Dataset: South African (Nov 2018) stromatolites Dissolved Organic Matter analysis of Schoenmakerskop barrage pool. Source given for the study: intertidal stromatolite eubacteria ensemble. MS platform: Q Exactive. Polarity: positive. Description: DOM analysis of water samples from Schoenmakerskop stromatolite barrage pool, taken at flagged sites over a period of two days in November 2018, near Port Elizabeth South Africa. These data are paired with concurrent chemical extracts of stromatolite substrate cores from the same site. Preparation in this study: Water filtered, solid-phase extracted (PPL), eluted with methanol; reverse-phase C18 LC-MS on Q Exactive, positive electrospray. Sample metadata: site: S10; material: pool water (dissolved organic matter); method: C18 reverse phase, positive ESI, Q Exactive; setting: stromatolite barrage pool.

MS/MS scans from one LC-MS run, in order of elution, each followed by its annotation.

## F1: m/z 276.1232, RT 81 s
84.0445 6 C4H6NO+
96.0443 5 C5H6NO+
97.0285 2
98.0600 7 C5H8NO+
102.0549 3
109.0284 3
126.0550 20 C6H8NO2+
138.0549 100 C7H8NO2+
144.0655 21 C6H10NO3+
144.1019 2
168.0656 18 C8H10NO3+
186.0761 13 C8H12NO4+
216.1230 13
276.1251 45 C15H18NO4+ (precursor)
ID: The ion is C15H18NO4+.

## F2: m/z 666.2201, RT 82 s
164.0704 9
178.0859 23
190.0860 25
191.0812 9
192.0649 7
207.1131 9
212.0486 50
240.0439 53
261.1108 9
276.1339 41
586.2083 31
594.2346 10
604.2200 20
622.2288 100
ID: No annotation.

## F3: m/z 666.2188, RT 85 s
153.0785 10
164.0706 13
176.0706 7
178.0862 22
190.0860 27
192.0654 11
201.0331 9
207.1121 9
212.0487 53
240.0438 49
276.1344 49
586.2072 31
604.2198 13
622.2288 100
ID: Unassigned.

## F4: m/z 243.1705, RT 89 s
84.0808 2 C5H10N+
98.0601 2 C5H8NO+
99.0442 2 C5H7O2+
100.0755 2 C5H10NO+
117.0545 2 C5H9O3+
127.0501 7 C5H7N2O2+
140.1070 7 C8H14NO+
154.0860 2 C8H12NO2+
171.1128 14 C8H15N2O2+
180.0640 5
197.1280 3 C10H17N2O2+
225.1254 2
225.1598 5 C12H21N2O2+
243.1705 100 C12H23N2O3+ (precursor)
ID: The ion is C12H23N2O3+.

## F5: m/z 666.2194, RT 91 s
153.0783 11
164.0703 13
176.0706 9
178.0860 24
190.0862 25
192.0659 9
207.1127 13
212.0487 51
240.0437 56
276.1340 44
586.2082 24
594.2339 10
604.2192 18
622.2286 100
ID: No confident match or formula.

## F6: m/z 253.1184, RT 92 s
120.0807 22 C8H10N+
136.0615 3
136.0758 3 C8H10NO+
137.0460 4
165.0542 3 C9H9O3+
182.0805 4 C9H12NO3+
193.0965 3 C10H13N2O2+
207.0784 4
207.1125 11 C11H15N2O2+
221.0867 6
235.0710 3
235.1084 11 C12H15N2O3+
235.1451 3
253.1189 100 C12H17N2O4+ (precursor)
ID: Ion C12H17N2O4+, likely [M+H]+ of C12H16N2O4; structure open.

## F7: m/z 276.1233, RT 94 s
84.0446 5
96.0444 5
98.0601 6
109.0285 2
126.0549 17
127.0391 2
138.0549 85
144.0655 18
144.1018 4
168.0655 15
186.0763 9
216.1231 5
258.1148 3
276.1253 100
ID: Unassigned.

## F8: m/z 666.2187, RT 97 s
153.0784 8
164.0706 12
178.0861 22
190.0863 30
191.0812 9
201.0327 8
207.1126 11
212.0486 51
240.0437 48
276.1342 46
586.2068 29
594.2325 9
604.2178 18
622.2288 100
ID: Not annotated.

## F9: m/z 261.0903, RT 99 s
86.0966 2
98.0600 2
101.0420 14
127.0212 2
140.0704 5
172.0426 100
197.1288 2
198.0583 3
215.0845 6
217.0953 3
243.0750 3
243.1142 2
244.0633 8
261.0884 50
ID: Unknown.

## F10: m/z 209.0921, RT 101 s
87.0442 79 C4H7O2+
89.0598 35 C4H9O2+
94.0652 98 C6H8N+ (piece *c1ccccc1N)
103.0390 100 C4H7O3+
103.0754 17
120.0444 21 C7H6NO+ (piece *C(=O)c1ccccc1N)
136.0757 46 C8H10NO+ (piece *CC(=O)c1ccccc1N)
146.0600 75 C9H8NO+
150.0550 34 C8H8NO2+
163.0966 38
164.0704 14 C9H10NO2+
174.0549 47 C10H8NO2+
192.0653 71 C10H10NO3+
209.0933 33 C10H13N2O3+ (precursor)
ID: Kynurenine, Nc1ccccc1C(=O)CC(N)C(=O)O; C10H12N2O3, [M+H]+. No standard was run. Likely class: Organooxygen compounds.
Possible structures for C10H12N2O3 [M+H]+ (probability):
Kynurenine, Nc1ccccc1C(=O)CC(N)C(=O)O, p=97%
other, p=3%

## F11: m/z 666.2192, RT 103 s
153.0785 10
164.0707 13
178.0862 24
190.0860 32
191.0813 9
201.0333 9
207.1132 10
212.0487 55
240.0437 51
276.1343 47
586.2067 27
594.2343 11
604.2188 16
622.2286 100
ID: Not annotated.

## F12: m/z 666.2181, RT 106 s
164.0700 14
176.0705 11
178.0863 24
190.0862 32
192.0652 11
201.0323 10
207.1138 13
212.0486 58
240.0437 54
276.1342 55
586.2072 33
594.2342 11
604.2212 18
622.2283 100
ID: No annotation.

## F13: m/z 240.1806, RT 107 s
87.0441 6 C4H7O2+
89.0597 45 C4H9O2+
103.0389 2
107.0702 5 C4H11O3+
133.0858 29
151.0964 5 C6H15O4+
155.0705 1
177.1121 6 C8H17O4+
194.0807 1
195.1226 100 C8H19O5+
ID: Ion C10H26NO5+, likely [M+NH4]+ of C10H22O5; structure open. Likely class: Organooxygen compounds.
Possible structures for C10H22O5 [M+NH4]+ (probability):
3,6,9,12-Tetraoxatetradecan-1-ol, CCOCCOCCOCCOCCO, p=43%
other, p=57%

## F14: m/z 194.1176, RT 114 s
91.0542 53 C7H7+
102.0549 8 C4H8NO2+
121.0647 3 C8H9O+
135.0440 25 C8H7O2+
141.9702 5
142.9780 3
148.0425 3
148.0760 3 C9H10NO+
148.1119 5 C10H14N+
170.9731 9
176.0341 7
176.0699 6
176.1065 6 C11H14NO+
194.1175 100 C11H16NO2+ (precursor)
ID: The ion is C11H16NO2+.
Possible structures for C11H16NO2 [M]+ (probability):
benzyl-(carboxymethyl)-dimethylazanium, C[N+](C)(CC(=O)O)Cc1ccccc1, p=6%
(4-carboxyphenyl)methyl-trimethylazanium, C[N+](C)(C)Cc1ccc(C(=O)O)cc1, p=4%
other, p=90%

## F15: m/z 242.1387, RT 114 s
81.0337 8 C5H5O+
87.0441 17 C4H7O2+
124.0755 4 C7H10NO+
126.0914 11 C7H12NO+
136.0756 4 C8H10NO+
138.0913 100 C8H12NO+
154.0862 48 C8H12NO2+
156.1019 34 C8H14NO2+
168.1017 5 C9H14NO2+
178.1226 24 C11H16NO+
196.1326 10 C11H18NO2+
224.0928 6
224.1277 34 C12H18NO3+
242.1384 64 C12H20NO4+ (precursor)
ID: Ion C12H20NO4+, likely [M+H]+ of C12H19NO4; structure open.

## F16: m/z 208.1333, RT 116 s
84.9597 2
103.0542 11 C8H7+
107.0491 9 C7H7O+
108.0809 1 C7H10N+
131.0491 26 C9H7O+
149.0598 10 C9H9O2+
162.0547 2
162.0912 4 C10H12NO+
164.0701 2 C9H10NO2+
166.0725 4
180.1013 2 C10H14NO2+
190.0478 2
190.0850 7
208.1330 100 C12H18NO2+ (precursor)
ID: The ion is C12H18NO2+.

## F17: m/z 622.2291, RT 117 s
153.0785 6
164.0703 7 C9H10NO2+
178.0861 18 C10H12NO2+
190.0862 20 C11H12NO2+
191.0807 5 C10H11N2O2+
192.0655 5
201.0320 5
207.1129 8 C11H15N2O2+
212.0487 38
240.0437 37
276.1343 33
586.2074 19 C29H31F3N5O3S+
604.2207 13 C29H33F3N5O4S+
622.2288 100 C29H35F3N5O5S+ (precursor)
ID: C29H35F3N5O5S+ fits the precursor and fragments; [M+H]+ of C29H34F3N5O5S. Structure not assigned.

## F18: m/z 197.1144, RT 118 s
98.0600 2
107.0855 2
109.0648 1
111.0665 3 C4H7N4+
133.1009 1
135.1168 2
137.0593 2
151.0502 1
151.0750 2
151.1228 1
153.0883 17
179.0890 3
179.1059 4
197.1140 100 C7H13N6O+ (precursor)
ID: The ion is C7H13N6O+. This ion alone may not settle the call.

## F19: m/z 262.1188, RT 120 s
145.0760 5 C9H9N2+
146.0836 3 C9H10N2+•
173.0710 31 C10H9N2O+
189.0659 8 C10H9N2O2+
191.0820 5 C10H11N2O2+
216.1160 26
217.0612 10 C11H9N2O3+
217.0955 3
218.0936 3
218.1289 29 C12H16N3O+
244.1075 33 C13H14N3O2+
244.1338 8
245.0899 5
262.1149 100
ID: Ion C13H16N3O3+, likely [M+H]+ of C13H15N3O3; structure open.

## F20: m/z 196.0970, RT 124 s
87.0442 3
89.0599 2
107.0703 2
117.0547 33 C5H9O3+
136.0757 14 C8H10NO+
150.0551 2
150.0915 15 C9H12NO+
154.0863 5 C8H12NO2+
164.0707 2
168.0848 2
178.0505 3
178.0863 100 C10H12NO2+
179.0921 3
196.0967 77 C10H14NO3+ (precursor)
ID: Ion C10H14NO3+, likely [M+H]+ of C10H13NO3; structure open.

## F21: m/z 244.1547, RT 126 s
84.0810 3
86.0966 7 C5H12N+
87.0442 9 C4H7O2+
98.0965 100 C6H12N+
152.0709 2
155.1180 7
158.1177 77 C8H16NO2+
166.0860 2
167.0342 2
180.1021 2
198.1482 3
200.1186 2
226.1078 2
244.1547 84 C12H22NO4+ (precursor)
ID: The ion is C12H22NO4+.

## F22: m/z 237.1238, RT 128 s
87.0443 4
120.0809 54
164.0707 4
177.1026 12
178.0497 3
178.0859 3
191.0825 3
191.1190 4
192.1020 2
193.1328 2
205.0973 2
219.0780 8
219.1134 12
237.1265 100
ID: Unassigned.

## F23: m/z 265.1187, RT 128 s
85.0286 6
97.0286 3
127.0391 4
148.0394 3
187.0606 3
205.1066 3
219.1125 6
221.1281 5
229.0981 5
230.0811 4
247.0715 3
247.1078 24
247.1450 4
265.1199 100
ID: Not annotated.

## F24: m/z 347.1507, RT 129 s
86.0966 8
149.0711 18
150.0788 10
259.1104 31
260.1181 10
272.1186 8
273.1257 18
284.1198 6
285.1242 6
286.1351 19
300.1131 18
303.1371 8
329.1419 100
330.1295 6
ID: Unknown.

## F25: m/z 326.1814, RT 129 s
83.0493 5 C5H7O+
85.0650 6 C5H9O+
87.0442 4 C4H7O2+
95.0493 21 C6H7O+
113.0598 100 C6H9O2+
129.0547 21 C6H9O3+
131.0704 61 C6H11O3+
147.0651 7 C6H11O4+
152.0567 4
173.0812 8 C8H13O4+
180.0882 13
211.1443 4
213.1235 12
282.1243 5
ID: Ion C13H28NO8+, likely [M+NH4]+ of C13H24O8; structure open.

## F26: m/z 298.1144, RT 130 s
100.0505 7 C3H6N3O+
111.0554 9 C5H7N2O+
139.0502 41 C6H7N2O2+
143.0814 4
171.0766 11 C7H11N2O3+
181.0722 14 C7H9N4O2+
193.0720 41 C8H9N4O2+
209.0669 59 C8H9N4O3+
221.0671 100 C9H9N4O3+
238.0932 39 C9H12N5O3+
266.0883 9 C10H12N5O4+
270.1197 15 C10H16N5O4+
280.1901 6
298.1106 34
ID: The ion is C11H16N5O5+.

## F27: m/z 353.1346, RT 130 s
138.0549 42 C7H8NO2+
263.1394 9 C14H19N2O3+
275.1024 11 C14H15N2O4+
289.1182 12 C15H17N2O4+
291.1350 11
292.1177 16 C15H18NO5+
303.0976 12 C15H15N2O5+
307.1295 18 C15H19N2O5+
309.1447 55 C15H21N2O5+
317.1125 9 C16H17N2O5+
321.1081 29 C15H17N2O6+
335.1240 61 C16H19N2O6+
335.1622 12
353.1349 100 C16H21N2O7+ (precursor)
ID: The ion is C16H21N2O7+.

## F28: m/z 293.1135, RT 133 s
85.0286 4 C4H5O2+
111.0441 5 C6H7O2+
129.0544 4 C6H9O3+
139.0754 5 C8H11O2+
229.0980 4 C13H13N2O2+
231.1119 4 C13H15N2O2+
233.0919 3 C12H13N2O3+
247.1081 6 C13H15N2O3+
249.1214 4
249.1582 4
257.0930 9
275.1028 27 C14H15N2O4+
275.1399 7
293.1140 100 C14H17N2O5+ (precursor)
ID: The ion is C14H17N2O5+.

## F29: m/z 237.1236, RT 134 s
86.0966 2
87.0442 3
103.0543 2
120.0808 100 C8H10N+
164.0703 2
177.0667 1
177.1027 3
191.0818 2
191.1183 3
193.1336 2
209.0924 2
219.0773 6
219.1131 11 C12H15N2O2+
237.1239 62 C12H17N2O3+ (precursor)
ID: Ion C12H17N2O3+, likely [M+H]+ of C12H16N2O3; structure open. Likely class: Carboxylic acids and derivatives.
Possible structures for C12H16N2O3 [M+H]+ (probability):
2-(ethylcarbamoylamino)-3-phenylpropanoic acid, CCNC(=O)NC(Cc1ccccc1)C(=O)O, p=14%
Ala-phe, CC(N)C(=O)NC(Cc1ccccc1)C(=O)O, p=11%
beta-Ala-Phe, NCCC(=O)NC(Cc1ccccc1)C(=O)O, p=5%
other, p=70%

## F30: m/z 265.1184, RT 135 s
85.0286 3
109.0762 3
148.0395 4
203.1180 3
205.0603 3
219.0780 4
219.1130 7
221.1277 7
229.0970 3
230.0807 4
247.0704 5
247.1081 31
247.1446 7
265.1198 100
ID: Unknown.

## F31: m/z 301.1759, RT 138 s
112.0393 2 C5H6NO2+
132.0807 2 C9H10N+
176.1069 3 C11H14NO+
178.1228 2 C11H16NO+
194.1175 6 C11H16NO2+
204.1019 3 C12H14NO2+
212.1280 2 C11H18NO3+
222.1126 8 C12H16NO3+
240.1230 16 C12H18NO4+
257.1277 2
273.1812 2 C13H25N2O4+
283.1100 2
283.1656 13 C14H23N2O4+
301.1771 100 C14H25N2O5+ (precursor)
ID: The ion is C14H25N2O5+.

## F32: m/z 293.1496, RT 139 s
84.0809 2 C5H10N+
85.0285 2 C4H5O2+
128.0707 2 C6H10NO2+
139.0754 3 C8H11O2+
166.0498 3 C8H8NO3+
231.1124 2 C13H15N2O2+
247.1076 3 C13H15N2O3+
247.1442 7 C14H19N2O2+
249.1220 2
249.1580 2
257.0930 3
275.1033 9
275.1393 21 C15H19N2O3+
293.1511 100 C15H21N2O4+ (precursor)
ID: The ion is C15H21N2O4+.

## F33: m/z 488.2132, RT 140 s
85.0285 36 C4H5O2+
97.0283 8 C5H5O2+
99.0441 16 C5H7O2+
101.0597 25 C5H9O2+
123.0438 11 C7H7O2+
129.0546 34 C6H9O3+
136.0756 37 C8H10NO+
147.0439 10 C9H7O2+
165.0546 85 C9H9O3+
182.0811 100 C9H12NO3+
303.1379 19
310.1277 12 C15H20NO6+
328.1391 61 C15H22NO7+
488.2083 9 C22H34NO11+ (precursor)
ID: The ion is C22H34NO11+. Likely class: Carboxylic acids and derivatives.
